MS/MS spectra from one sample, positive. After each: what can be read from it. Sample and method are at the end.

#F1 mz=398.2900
Tall (over 30%) | 381.2426 / 345.2439 [C22H33O3+] / 327.2318 [C22H31O2+] / 299.2002 [C20H27O2+] / 273.1494 / 253.1950 [C19H25+] / 159.1170 [C12H15+] / 107.0855 [C8H11+] / 95.0856 [C7H11+] / 81.0701 [C6H9+]
Interpretation: Ion C22H40NO5+, likely [M+NH4]+ of C22H36O5; structure open. Class: Steroids and steroid derivatives. Elutes at 214 s.
Chance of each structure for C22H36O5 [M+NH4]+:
Dinorhyocholic acid, CC(C(=O)O)C1CCC2C3C(O)C(O)C4CC(O)CCC4(C)C3CCC12C (0.11)
Dinoravicholic acid, CC(C(=O)O)C1C(O)CC2C3C(O)CC4CC(O)CCC4(C)C3CCC21C (0.07)
CC(C(=O)O)C1CCC2C3CCC4CC(O)(O)CCC4(C)C3CC(O)C12C (0.04)
not listed (0.78)

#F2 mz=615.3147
Tall (over 30%) | 327.1679 / 315.1675 / 202.0840 [C10H13NNaO2+]
Medium (5 to 30%) | 355.2641 [C24H35O2+] / 328.1708 / 316.1714 / 311.1361 / 227.2009 [C14H27O2+] / 203.0873 / 148.0734 [C7H11NNaO+]
Interpretation: Ion C33H44N4NaO6+, likely [M+Na]+ of C33H44N4O6; structure open. Class: Tetrapyrroles and derivatives. Elutes at 319 s.
Chance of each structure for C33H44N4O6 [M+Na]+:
C=CC1=C(C)C(Cc2[nH]c(CC3=C(CCC(=O)O)C(C)C(=CC4NC(=O)C(C)C4CC)N3)c(CCC(=O)O)c2C)NC1=O (0.14)
not listed (0.86)

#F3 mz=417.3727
Tall (over 30%) | 399.3626 [C28H47O+]
Medium (5 to 30%) | 400.3687 / 381.3509 [C28H45+] / 289.2533 [C20H33O+] / 173.1330 [C13H17+] / 149.1328 [C11H17+] / 123.1165 [C9H15+] / 119.0864 [C9H11+] / 95.0855 [C7H11+] / 69.0702 [C5H9+]
Interpretation: Composition C28H49O2+; not identified further. Elutes at 360 s.

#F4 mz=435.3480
Tall (over 30%) | 417.3361 [C27H45O3+] / 153.0548 [C8H9O3+]
Medium (5 to 30%) | 418.3404 / 177.0916 [C11H13O2+] / 154.0580 / 137.0600 [C8H9O2+] / 83.0858 [C6H11+] / 71.0859 [C5H11+] / 69.0704 [C5H9+] / 57.0705 [C4H9+]
Interpretation: Composition C27H47O4+; not identified further. Elutes at 346 s.

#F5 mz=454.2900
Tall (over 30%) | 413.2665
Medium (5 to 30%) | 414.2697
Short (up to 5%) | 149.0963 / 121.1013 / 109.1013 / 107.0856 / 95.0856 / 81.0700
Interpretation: Not annotated. Elutes at 287 s.

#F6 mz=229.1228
Tall (over 30%) | 229.1229 [C15H17O2+ precursor] / 193.1223 / 187.1120 [C13H15O+] / 185.0962 [C13H13O+] / 176.0598 / 165.1276 / 147.1169 [C11H15+]
Medium (5 to 30%) | 201.1279 [C14H17O+] / 159.1173 [C12H15+] / 56.9653
Interpretation: Composition C15H17O2+; not identified further. Elutes at 213 s.

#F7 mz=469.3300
Tall (over 30%) | 165.0914 [C10H13O2+] / 159.1171 [C12H15+] / 145.1010 [C11H13+] / 135.1165 [C10H15+] / 121.1013 [C9H13+] / 109.1013 [C8H13+] / 107.0856 [C8H11+] / 95.0856 [C7H11+] / 81.0701 [C6H9+] / 69.0704 [C5H9+]
Interpretation: Composition C30H45O4+; not identified further. Class: Prenol lipids. Elutes at 306 s.

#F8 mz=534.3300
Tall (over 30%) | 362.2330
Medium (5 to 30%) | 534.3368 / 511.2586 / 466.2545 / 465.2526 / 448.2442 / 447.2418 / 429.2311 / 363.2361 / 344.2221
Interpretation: No confident match or formula. Elutes at 233 s.

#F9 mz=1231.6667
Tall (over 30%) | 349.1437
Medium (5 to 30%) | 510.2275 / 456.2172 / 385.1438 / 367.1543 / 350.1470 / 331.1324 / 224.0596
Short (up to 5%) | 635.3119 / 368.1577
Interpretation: No confident match or formula. Elutes at 271 s.

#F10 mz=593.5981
Tall (over 30%) | 310.3093 [C20H40NO+] / 309.3260 [C20H41N2+]
Medium (5 to 30%) | 593.5972 [C38H77N2O2+ precursor] / 327.3369 [C20H43N2O+] / 311.3127
Short (up to 5%) | 328.3399 / 89.0598
Interpretation: Composition C38H77N2O2+; not identified further. Class: Fatty Acyls. Elutes at 365 s.

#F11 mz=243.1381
Tall (over 30%) | 243.1380 [C16H19O2+ precursor] / 199.1118 [C14H15O+]
Medium (5 to 30%) | 225.1281 [C16H17O+] / 215.1431 [C15H19O+] / 201.1274 [C14H17O+] / 201.0912 [C13H13O2+] / 200.1155 / 186.1041 [C13H14O+•] / 173.1325 [C13H17+]
Short (up to 5%) | 123.0805 [C8H11O+]
Interpretation: Composition C16H19O2+; not identified further. Elutes at 229 s.

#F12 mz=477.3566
Tall (over 30%) | 441.3424 / 397.2725 [C26H37O3+] / 159.1170 [C12H15+] / 149.0962 [C10H13O+] / 147.1167 [C11H15+] / 121.1012 [C9H13+] / 109.1013 [C8H13+] / 95.0856 [C7H11+] / 93.0699 [C7H9+] / 81.0701 [C6H9+]
Interpretation: Ion formula probably C29H49O5+. Another ion of the same compound would help confirm this. Elutes at 246 s.

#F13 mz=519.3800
Tall (over 30%) | 147.1173 [C11H15+] / 145.1019 [C11H13+] / 133.1018 [C10H13+] / 121.1012 [C9H13+] / 119.0858 [C9H11+] / 109.1015 [C8H13+] / 107.0857 [C8H11+] / 95.0854 [C7H11+] / 93.0702 [C7H9+] / 81.0700 [C6H9+]
Interpretation: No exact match. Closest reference: Euphol Acetate, CC(=O)OC1CCC2(C)C3=C(CCC2C1(C)C)C1(C)CCC(C(C)CCC=C(C)C)C1(C)CC3 ([M+Na]+ 491.3860), shifted by +27.9949 (+CO). So [M+Na]+ of C33H52O3. The link is tentative. Elutes at 250 s.

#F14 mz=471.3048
Tall (over 30%) | 471.3087 [C27H44NaO5+ precursor]
Medium (5 to 30%) | 431.2764 [C24H40NaO5+] / 429.2613 [C24H38NaO5+] / 159.1170 [C12H15+] / 121.1012 [C9H13+] / 109.1013 [C8H13+] / 107.0857 [C8H11+] / 95.0856 [C7H11+] / 93.0700 [C7H9+] / 81.0702 [C6H9+]
Interpretation: Ion C27H44NaO5+, likely [M+Na]+ of C27H44O5; structure open. Elutes at 257 s.

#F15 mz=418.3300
Tall (over 30%) | 399.3257 / 165.0913 [C10H13O2+] / 165.0550 [C9H9O3+] / 109.1014 [C8H13+] / 95.0857 [C7H11+] / 81.0702 [C6H9+] / 71.0859 [C5H11+]
Medium (5 to 30%) | 149.0235 [C8H5O3+] / 135.1170 [C10H15+] / 107.0856 [C8H11+]
Interpretation: Composition C26H44NO3+; not identified further. Class: Steroids and steroid derivatives. Elutes at 322 s.

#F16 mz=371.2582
Tall (over 30%) | 371.2584 [C24H35O3+ precursor] / 353.2477 [C24H33O2+] / 275.2005 / 159.1170 [C12H15+] / 157.1014 [C12H13+] / 121.1012 [C9H13+] / 107.0856 [C8H11+] / 95.0856 [C7H11+]
Medium (5 to 30%) | 145.1012 [C11H13+] / 81.0701
Interpretation: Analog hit: 3a,4b,7a-trihydroxy-5b-cholanoic acid | CC(CCC(=O)O)C1CCC2C3C(O)CC4C(O)C(O)CCC4(C)C3CCC12C | [M+H-2H2O]+ | delta -2.0157 | -H2. Ion formula C24H35O3+. The link is tentative. Elutes at 216 s.

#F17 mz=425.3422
Tall (over 30%) | 425.3426 [C29H45O2+ precursor] / 165.0913 [C10H13O2+] / 149.0964 [C10H13O+]
Medium (5 to 30%) | 189.1277 [C13H17O+] / 123.1170 [C9H15+] / 109.1014 [C8H13+] / 95.0856 [C7H11+] / 81.0702 [C6H9+] / 69.0703 [C5H9+] / 59.0497 [C3H7O+]
Interpretation: Composition C29H45O2+; not identified further. Class: Prenol lipids. Elutes at 313 s.

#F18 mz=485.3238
Tall (over 30%) | 485.3245 [C30H45O5+ precursor]
Medium (5 to 30%) | 441.3358 / 173.1330 [C13H17+] / 147.1171 [C11H15+] / 145.1015 [C11H13+] / 121.1011 [C9H13+] / 109.1015 [C8H13+] / 107.0856 [C8H11+] / 95.0857 [C7H11+] / 81.0703 [C6H9+]
Interpretation: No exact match. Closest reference: alisol A 24-acetate, CC(=O)OC(C(O)CC(C)C1=C2CC(O)C3C4(C)CCC(=O)C(C)(C)C4CCC3(C)C2(C)CC1)C(C)(C)O ([M+H-H2O]+ 515.3731), shifted by -30.0470 (-C2H6). Ion formula C30H45O5+. The scaffold is a hypothesis. Elutes at 302 s.

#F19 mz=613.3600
Tall (over 30%) | 180.1020 [C10H14NO2+]
Medium (5 to 30%) | 321.1807 [C17H25N2O4+] / 294.1889 / 293.1855 [C16H25N2O3+] / 181.1055 / 169.1053 / 168.1020 [C9H14NO2+] / 150.0914 [C9H12NO+]
Short (up to 5%) | 305.1858 / 126.0913
Interpretation: Composition C33H49N4O7+; not identified further. Class: Tetrapyrroles and derivatives. Elutes at 231 s.

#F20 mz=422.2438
Tall (over 30%) | 168.1020 [C9H14NO2+] / 130.0652 [C9H8N+]
Medium (5 to 30%) | 405.2637 / 293.1855 [C16H25N2O3+] / 180.1019 [C10H14NO2+] / 131.0686 / 108.0808 [C7H10N+]
Short (up to 5%) | 294.1886 / 275.1750 / 169.1054
Interpretation: Ion C25H32N3O3+, likely [M+H]+ of C25H31N3O3; structure open. Elutes at 255 s.

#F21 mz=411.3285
Tall (over 30%) | 175.1121 [C12H15O+]
Medium (5 to 30%) | 411.3295 [C28H43O2+ precursor] / 273.1849 [C18H25O2+] / 255.1753 [C18H23O+] / 189.1276 [C13H17O+] / 176.1151 / 161.0963 [C11H13O+] / 135.0806 [C9H11O+] / 95.0857 [C7H11+] / 81.0702 [C6H9+]
Interpretation: Composition C28H43O2+; not identified further. Class: Prenol lipids. Elutes at 293 s.

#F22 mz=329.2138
Tall (over 30%) | 311.2030 [C18H28FO3+] / 277.2157 [C18H29O2+] / 173.1177 [C9H17O3+] / 135.1169 [C10H15+] / 109.1012 [C8H13+] / 98.9843 / 95.0857 [C7H11+] / 93.0700 [C7H9+] / 81.0701 [C6H9+] / 67.0547 [C5H7+]
Interpretation: Level 4: C18H30FO4+. Elutes at 296 s.

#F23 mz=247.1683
Tall (over 30%) | 247.1693 [C16H23O2+ precursor] / 187.1482 [C14H19+] / 119.0856 [C9H11+]
Medium (5 to 30%) | 229.1589 [C16H21O+] / 211.1482 [C16H19+] / 147.1169 [C11H15+] / 133.1012 [C10H13+] / 124.0870 / 105.0699 [C8H9+] / 95.0856 [C7H11+]
Interpretation: Composition C16H23O2+; not identified further. Elutes at 268 s.

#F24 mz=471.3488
Tall (over 30%) | 471.3470 [C30H47O4+ precursor] / 89.0599
Medium (5 to 30%) | 177.1125 / 133.0860 / 109.1013 [C8H13+] / 103.0392 [C4H7O3+] / 87.0442 [C4H7O2+] / 85.1014 [C6H13+] / 71.0859 [C5H11+] / 57.0704 [C4H9+]
Interpretation: Composition C30H47O4+; not identified further. Elutes at 323 s.
Chance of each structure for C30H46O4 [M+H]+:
enoxolone, CC1(C(=O)O)CCC2(C)CCC3(C)C(=CC(=O)C4C5(C)CCC(O)C(C)(C)C5CCC43C)C2C1 (0.11)
Koetjapic acid, C=C(C)C1CCC2(C)C(CC=C3C4CC(C)(C(=O)O)CCC4(C)CCC32C)C1(C)CCC(=O)O (0.09)
C=C(C)C1CCC2(C(=O)O)CCC3(C)C(CCC4C(C)(CCC(=O)O)C(C(=C)C)CCC43C)C12 (0.06)
not listed (0.74)

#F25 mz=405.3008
Tall (over 30%) | 373.2746 [C24H37O3+] / 355.2638 [C24H35O2+] / 309.2574 [C23H33+] / 145.1014 [C11H13+]
Medium (5 to 30%) | 369.2798 [C25H37O2+] / 356.2673 / 337.2528 [C24H33O+] / 310.2609 / 215.1801 [C16H23+] / 149.1328 [C11H17+]
Interpretation: Neutral formula C25H40O4 ([M+H]+); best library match methyl (3alpha)-3-hydroxy-12-oxocholan-24-oate, SMILES COC(=O)CCC(C)C1CCC2C3CCC4CC(O)CCC4(C)C3CC(=O)C12C. Compound class: Lipids and lipid-like molecules > Steroids and steroid derivatives. Elutes at 315 s.

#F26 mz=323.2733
Tall (over 30%) | 323.2736 [C24H35+ precursor] / 265.2527 / 247.2422 [C18H31+] / 151.0967 / 135.1170 [C10H15+] / 95.0857 [C7H11+] / 89.0599 / 85.1014 [C6H13+] / 71.0859 [C5H11+] / 57.0704 [C4H9+]
Interpretation: Composition C24H35+; not identified further. Another ion of the same compound would help confirm this. Elutes at 322 s.

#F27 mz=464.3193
Tall (over 30%) | 464.3196 [C27H46NO3S+ precursor] / 327.2681 [C23H35O+] / 215.1797 [C16H23+] / 75.0266 [C3H7S+]
Medium (5 to 30%) | 355.2635 [C24H35O2+] / 309.2571 [C23H33+] / 147.1169 [C11H15+] / 121.1012 [C9H13+] / 107.0856 [C8H11+] / 92.0529 [C3H10NS+]
Interpretation: Ion C27H46NO3S+, likely [M+H]+ of C27H45NO3S; structure open. Elutes at 279 s.
Chance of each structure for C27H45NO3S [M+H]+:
CSCCNC(=O)CCC(C)C1CCC2C3CCC4CC(O)CCC4(C)C3CC(=O)C12C (in silico) (0.12)
not listed (0.88)

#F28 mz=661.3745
Tall (over 30%) | 331.1901 [C20H27O4+] / 313.1791 [C20H25O3+]
Medium (5 to 30%) | 332.1934 / 314.1820 / 285.1479 [C18H21O3+] / 267.1743 [C19H23O+] / 203.1064 [C13H15O2+] / 159.0806 [C11H11O+]
Interpretation: Composition C40H53O8+; not identified further. Elutes at 241 s.

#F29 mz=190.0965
Tall (over 30%) | 190.0971 [C10H12N3O+ precursor] / 125.0711 [C6H9N2O+] / 107.0604 [C6H7N2+]
Medium (5 to 30%) | 150.0662 [C7H8N3O+] / 150.0548 / 149.0821 / 148.0871 [C8H10N3+] / 130.0247 / 104.0455 / 84.0446 [C4H6NO+]
Interpretation: Ion C10H12N3O+, likely [M+H]+ of C10H11N3O; structure open. Elutes at 346 s.
Chance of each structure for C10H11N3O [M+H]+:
Cc1cc(C)n2c(=O)cc(C)nc2n1 (in silico) (0.22)
not listed (0.78)

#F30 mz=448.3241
Tall (over 30%) | 430.3126 [C27H44NOS+] / 109.1013 [C8H13+] / 95.0856 [C7H11+] / 81.0701 [C6H9+] / 75.0266 [C3H7S+]
Medium (5 to 30%) | 431.3179 / 175.1116 [C12H15O+] / 121.1012 [C9H13+] / 107.0854 [C8H11+] / 92.0530 [C3H10NS+]
Interpretation: Composition C27H46NO2S+; not identified further. Another ion of the same compound would help confirm this. Elutes at 278 s.

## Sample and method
Sample origin: Rattus norvegicus
Acquired on: Q Exactive
Material: feces
Project: ONR RatStudy
